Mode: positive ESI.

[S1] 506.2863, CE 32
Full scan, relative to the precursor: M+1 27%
(67.0545 2) (69.0701 2) (79.0544 3) (81.0702 5)[C6H9+] (85.0647 3) (91.0544 4)[C7H7+] (93.0703 3) (95.0606 2) (95.0857 2) (105.0693 3) (109.0650 2) (110.0715 29)[C5H8N3+] (112.0871 2) (119.0858 4)[C9H11+] (131.0851 3) (133.1015 2) (136.0877 8)[C7H10N3+] (143.0852 2) (145.1014 3) (156.0772 21)[C6H10N3O2+] (157.1013 2) (182.0928 6)[C8H12N3O2+] (425.2447 6)[C25H33N2O4+ loss of CH7NO3] (442.2704 19)[C25H36N3O4+ loss of CH2O2 + H2O] (460.2810 6)[C25H38N3O5+ loss of CH2O2] (488.2755 90)[C26H38N3O6+ loss of H2O] (506.2866 100)[precursor]
Annotation: Likely formula C26H39N3O7 ([M+H]+, ion C26H40N3O7+). Estimated probability 0.80. RT = 434 s

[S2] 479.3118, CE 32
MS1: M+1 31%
(79.0542 1)[C6H7+] (81.0701 5)[C6H9+] (84.0442 1)[C4H6NO+] (84.0809 8)[C5H10N+] (86.0960 2)[C5H12N+] (99.0803 2)[C6H11O+] (108.0809 1)[C7H10N+] (110.0715 2) (120.0810 1)[C8H10N+] (121.0875 1) (129.1029 5)[C6H13N2O+] (130.0863 4)[C6H12NO2+] (134.0964 2)[C9H12N+] (147.1130 3)[C6H15N2O2+] (148.1117 1)[C10H14N+] (149.1195 4)[C10H15N+•] (157.1020 1)[C12H13+] (162.1285 2)[C11H16N+] (171.1169 1)[C13H15+] (191.1316 1) (199.1113 3)[C14H15O+] (217.1224 1)[C14H17O2+] (220.0957 1) (223.1455 2) (234.1492 4)[C14H20NO2+] (235.1443 1)[C13H19N2O2+] (236.1560 3)[C18H20+•] (237.1615 1) (297.1848 1) (315.1988 1) (318.2071 10)[C19H28NO3+] (346.1653 1) (363.2295 14)[C20H31N2O4+] (434.2934 6) (461.2986 6) (479.3106 100)[precursor]
Annotation: Composition C26H43N2O6+; not identified further. Estimated probability 0.93. RT = 440 s

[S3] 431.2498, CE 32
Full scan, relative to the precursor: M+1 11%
(86.0965 100)[C5H12N+] (100.9385 2) (110.0708 5)[C5H8N3+] (113.0720 2) (131.1185 9)[C6H15N2O+] (132.1021 23)[C6H14NO2+] (141.0663 2) (142.0504 5)[C6H8NO3+] (159.0764 38)[C6H11N2O3+] (183.1125 5)[C9H15N2O2+] (187.0715 36)[C7H11N2O4+] (203.1380 13) (211.1086 2) (229.1182 52)[C10H17N2O4+] (237.1251 3) (254.1494 10)[C12H20N3O3+] (255.1322 4) (265.1156 3) (272.1606 15)[C12H22N3O4+] (282.1465 4) (283.1286 6)[C13H19N2O5+] (300.1546 37)[C13H22N3O5+] (318.1664 23)[C13H24N3O6+] (367.2363 6) (385.2467 2) (413.2428 3) (431.2498 25)[precursor]
Annotation: Likely formula C19H34N4O7 ([M+H]+, ion C19H35N4O7+). Estimated probability 1.00. RT = 435 s

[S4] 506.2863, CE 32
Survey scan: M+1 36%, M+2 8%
(70.0651 4) (72.0808 6)[C4H10N+] (84.0440 7)[C4H6NO+] (84.0812 5)[C5H10N+] (85.0650 2) (86.0966 12)[C5H12N+] (91.0542 2) (93.0696 3) (95.0601 3) (102.0547 2) (105.0698 5)[C8H9+] (110.0715 32)[C5H8N3+] (119.0863 4) (120.0809 11)[C8H10N+] (129.1024 5)[C6H13N2O+] (131.0855 2) (136.0769 4) (136.0870 4) (138.1029 3) (145.1019 2) (147.1171 2) (156.0770 20)[C6H10N3O2+] (173.1298 2) (182.0943 4) (233.1544 3) (424.2604 2) (426.2751 3) (442.2704 22)[C25H36N3O4+ loss of CH2O2 + H2O] (444.2919 6) (460.2784 3) (470.2646 2) (488.2758 100)[C26H38N3O6+ loss of H2O] (506.2873 52)[precursor]
Annotation: Likely formula C26H39N3O7 ([M+H]+, ion C26H40N3O7+). Estimated probability 0.77. RT = 447 s

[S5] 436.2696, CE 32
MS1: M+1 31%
(69.0697 2)[C5H9+] (70.0652 7)[C4H8N+] (72.0811 4)[C4H10N+] (81.0703 6)[C6H9+] (99.0803 2)[C6H11O+] (110.0714 2) (113.0711 1) (131.0855 1)[C10H11+] (147.0808 1)[C10H11O+] (169.1004 1)[C13H13+] (171.0804 1)[C12H11O+] (173.0960 2)[C12H13O+] (183.1154 1) (185.0975 1) (192.1009 2) (195.1163 1)[C15H15+] (201.0903 1)[C13H13O2+] (211.1103 1) (212.1396 3) (223.1120 1)[C16H15O+] (239.1450 1) (251.1419 1) (257.1542 1)[C17H21O2+] (269.1529 2) (274.1812 2)[C17H24NO2+] (302.1744 3)[C18H24NO3+] (320.1857 4)[C18H26NO4+] (335.2010 1)[C23H27O2+] (353.2097 3) (371.2196 1) (372.2517 2) (382.2397 2) (390.2615 1) (400.2494 6)[C24H34NO4+ loss of 2 H2O] (418.2590 9)[C24H36NO5+ loss of H2O] (436.2700 100)[precursor]
Annotation: Composition C24H38NO6+; not identified further. Estimated probability 0.99. RT = 435 s

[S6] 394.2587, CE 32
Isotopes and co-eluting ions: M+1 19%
(69.0697 1)[C5H9+] (70.0652 1)[C4H8N+] (81.0698 4)[C6H9+] (86.0965 1)[C5H12N+] (99.0803 2)[C6H11O+] (106.0660 1) (107.0733 3)[C7H9N+•] (108.0809 1)[C7H10N+] (110.0708 1) (116.0707 1)[C5H10NO2+] (117.0730 1) (120.0814 3)[C8H10N+] (121.0848 1) (137.0826 1) (138.0907 4)[C8H12NO+] (139.0983 1) (150.0916 1)[C9H12NO+] (151.0993 9)[C9H13NO+•] (152.1070 8)[C9H14NO+] (176.1073 1) (187.1068 1) (251.1551 1) (264.1578 2) (265.1455 1) (278.1752 17)[C16H24NO3+] (280.1918 1)[C16H26NO3+] (334.2050 1) (376.2488 5)[C22H34NO4+ loss of H2O] (394.2585 100)[precursor]
Annotation: Composition C22H36NO5+; not identified further. Estimated probability 0.99. RT = 442 s

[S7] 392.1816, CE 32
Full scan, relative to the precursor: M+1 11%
(70.0656 6)[C4H8N+] (116.0707 61)[C5H10NO2+] (120.0809 100)[C8H10N+] (149.0236 12)[C8H5O3+] (150.0277 3) (263.1391 31)[C14H19N2O3+] (277.1183 25)[C14H17N2O4+]
Annotation: Likely formula C19H25N3O6 ([M+H]+, ion C19H26N3O6+). Class: Carboxylic acids and derivatives. Estimated probability 1.00. RT = 435 s.
Possible structures for C19H25N3O6 [M+H]+ (probability): NC(CCC(=O)NC(Cc1ccccc1)C(=O)N1CCCC1C(=O)O)C(=O)O (in silico), p=0.20; something else, p=0.80

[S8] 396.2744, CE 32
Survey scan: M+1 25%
(79.0541 1) (81.0700 8)[C6H9+] (99.0800 3)[C6H11O+] (151.0989 2) (152.1063 2)[C9H14NO+] (262.1808 3)[C16H24NO2+] (266.1746 2) (280.1906 44)[C16H26NO3+] (378.2628 4) (396.2743 100)[precursor]
Annotation: Ion formula probably C22H38NO5+. Estimated probability 0.66. RT = 447 s

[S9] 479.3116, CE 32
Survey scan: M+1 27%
(72.0806 2)[C4H10N+] (81.0698 6)[C6H9+] (84.0808 29)[C5H10N+] (86.0966 5)[C5H12N+] (91.0543 2)[C7H7+] (93.0703 3)[C7H9+] (95.0855 2)[C7H11+] (96.0807 3)[C6H10N+] (105.0700 2)[C8H9+] (110.0716 9) (112.0760 3) (112.1118 5)[C7H14N+] (119.0853 4)[C9H11+] (120.0809 3)[C8H10N+] (128.0703 5)[C6H10NO2+] (129.1017 3)[C6H13N2O+] (130.0865 3)[C6H12NO2+] (140.0708 16)[C7H10NO2+] (145.1013 2)[C11H13+] (147.1131 3)[C6H15N2O2+] (155.1184 4)[C8H15N2O+] (156.1023 3)[C8H14NO2+] (157.1001 3) (159.1178 3)[C12H15+] (181.0973 6)[C9H13N2O2+] (199.1108 2) (234.1495 2)[C14H20NO2+] (318.2067 5)[C19H28NO3+] (352.2445 3) (363.2292 6)[C20H31N2O4+] (418.2962 2)[C25H40NO4+ loss of CH3NO2] (434.2880 3) (435.3229 5)[C25H43N2O4+ loss of CO2] (461.3021 8)[C26H41N2O5+ loss of H2O] (462.2847 9)[C26H40NO6+ loss of NH3] (479.3115 100)[precursor]
Annotation: Composition C26H43N2O6+; not identified further. Estimated probability 0.95. RT = 445 s

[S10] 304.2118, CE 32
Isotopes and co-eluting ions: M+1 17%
(60.0809 7)[C3H10N+] (85.0285 75)[C4H5O2+] (86.0254 2) (103.0386 4)[C4H7O3+] (113.9636 2) (117.9176 3) (125.0959 6)[C8H13O+] (144.1022 4)[C7H14NO2+] (145.0499 12)[C6H9O4+] (227.1277 5)[C12H19O4+ loss of C3H11NO] (245.1401 5) (248.9554 3) (277.7126 3) (278.9917 3) (304.2118 100)[precursor]
Annotation: [M+H]+ of CAR 8:0;O, C15H29NO5 (rule-based lipid annotation). RT = 439 s

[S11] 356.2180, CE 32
(84.0446 12)[C4H6NO+] (86.0966 100)[C5H12N+] (110.0710 3) (129.0656 4)[C5H9N2O2+] (132.1021 87)[C6H14NO2+] (132.1255 2) (141.0668 4)[C6H9N2O2+] (197.1288 47)[C10H17N2O2+] (215.1385 4) (225.1250 6) (243.1354 2) (302.7967 2)
Annotation: Composition C17H30N3O5+; not identified further. Estimated probability 1.00. RT = 438 s

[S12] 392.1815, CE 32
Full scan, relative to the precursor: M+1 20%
(70.0654 7)[C4H8N+] (116.0706 62)[C5H10NO2+] (120.0809 100)[C8H10N+] (149.0230 5)[C8H5O3+] (231.1142 2) (263.1388 33)[C14H19N2O3+] (277.1183 24)[C14H17N2O4+]
Annotation: Likely formula C19H25N3O6 ([M+H]+, ion C19H26N3O6+). Estimated probability 1.00. RT = 448 s.
Possible structures for C19H25N3O6 [M+H]+ (probability): NC(CCC(=O)NC(Cc1ccccc1)C(=O)N1CCCC1C(=O)O)C(=O)O (in silico), p=0.20; something else, p=0.80

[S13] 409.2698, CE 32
(84.0808 6)[C5H10N+] (86.0972 2)[C5H12N+] (161.1272 2) (163.0743 2) (216.2162 2) (262.1792 8) (263.1641 5)[C16H23O3+] (264.1601 5)[C15H22NO3+] (280.1892 5) (302.8076 2) (309.1801 5)[C16H25N2O4+] (364.2482 26)[C21H34NO4+ loss of CH3NO] (391.2151 3) (409.2724 100)[precursor]
Annotation: Composition C22H37N2O5+; not identified further. Estimated probability 0.95. RT = 446 s

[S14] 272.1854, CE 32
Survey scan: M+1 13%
(55.0547 2) (60.0810 4)[C3H10N+] (85.0285 100)[C4H5O2+] (110.0716 3) (111.0806 24)[C7H11O+] (129.0912 14)[C7H13O2+] (144.1015 2) (156.0773 5) (213.1122 51)[C11H17O4+ loss of C3H9N] (272.1855 62)[precursor]
Annotation: Fragments are those of a acylcarnitine. Mass fits CAR 7:1, C14H25NO4, as [M+H]+. RT = 441 s

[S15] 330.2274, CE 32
(60.0809 8)[C3H10N+] (62.9653 3) (67.0171 3)[C4H3O+] (81.0707 6)[C6H9+] (85.0285 62)[C4H5O2+] (86.0973 3)[C5H12N+] (109.1016 5)[C8H13+] (123.1173 14)[C9H15+] (133.1025 9) (144.1037 5) (151.1138 12) (187.1328 4)[C10H19O3+] (253.1425 7) (302.7973 3) (315.8969 4) (330.2311 100)[precursor]
Annotation: [M+H]+ of CAR 10:1;O, C17H31NO5 (rule-based lipid annotation). Only the carbons, unsaturation and extra oxygens of the chain are known. RT = 447 s

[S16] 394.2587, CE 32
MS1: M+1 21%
(81.0699 5)[C6H9+] (99.0802 2)[C6H11O+] (106.0646 1) (107.0732 4)[C7H9N+•] (108.0805 1)[C7H10N+] (110.0721 1) (114.1023 2) (120.0801 1)[C8H10N+] (126.0916 1) (136.0753 1) (137.0837 1) (138.0914 5)[C8H12NO+] (139.0993 2) (143.0829 1) (150.0914 2)[C9H12NO+] (151.0993 11)[C9H13NO+•] (152.0320 1) (152.1074 8)[C9H14NO+] (164.1077 1) (169.0587 2) (176.1055 1) (178.1242 1) (216.0885 2) (217.0903 2) (241.0904 1) (264.1570 1) (278.1049 1) (278.1751 23)[C16H24NO3+] (282.1440 4) (291.2134 1) (301.1137 2) (312.8540 1) (350.2576 1) (376.2465 4) (394.2589 100)[precursor]
Annotation: Composition C22H36NO5+; not identified further. Estimated probability 0.99. RT = 433 s

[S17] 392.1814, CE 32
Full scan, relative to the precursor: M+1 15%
(70.0654 7)[C4H8N+] (84.0444 2) (116.0707 64)[C5H10NO2+] (120.0810 100)[C8H10N+] (149.0233 5)[C8H5O3+] (259.1080 2) (263.1388 34)[C14H19N2O3+] (277.1187 23)[C14H17N2O4+] (278.1767 2)
Annotation: Likely formula C19H25N3O6 ([M+H]+, ion C19H26N3O6+). Estimated probability 1.00. RT = 439 s.
Possible structures for C19H25N3O6 [M+H]+ (probability): NC(CCC(=O)NC(Cc1ccccc1)C(=O)N1CCCC1C(=O)O)C(=O)O (in silico), p=0.20; something else, p=0.80

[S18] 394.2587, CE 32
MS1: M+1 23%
(72.0804 1)[C4H10N+] (81.0699 3)[C6H9+] (99.0808 1)[C6H11O+] (107.0730 2)[C7H9N+•] (108.0805 1)[C7H10N+] (120.0808 1)[C8H10N+] (136.0759 4)[C8H10NO+] (137.0835 1) (138.0916 5)[C8H12NO+] (139.0989 2) (150.0916 1)[C9H12NO+] (151.0995 7)[C9H13NO+•] (152.1071 9)[C9H14NO+] (176.1086 1) (178.1216 1) (235.1436 3) (263.1381 1) (264.1588 2)[C15H22NO3+] (278.1754 15)[C16H24NO3+] (280.1908 1)[C16H26NO3+] (376.2483 4)[C22H34NO4+ loss of H2O] (394.2589 100)[precursor]
Annotation: Composition C22H36NO5+; not identified further. Estimated probability 0.99. RT = 437 s

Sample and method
Mass spectrometer: Thermo Q Exactive HF-X Orbitrap
Run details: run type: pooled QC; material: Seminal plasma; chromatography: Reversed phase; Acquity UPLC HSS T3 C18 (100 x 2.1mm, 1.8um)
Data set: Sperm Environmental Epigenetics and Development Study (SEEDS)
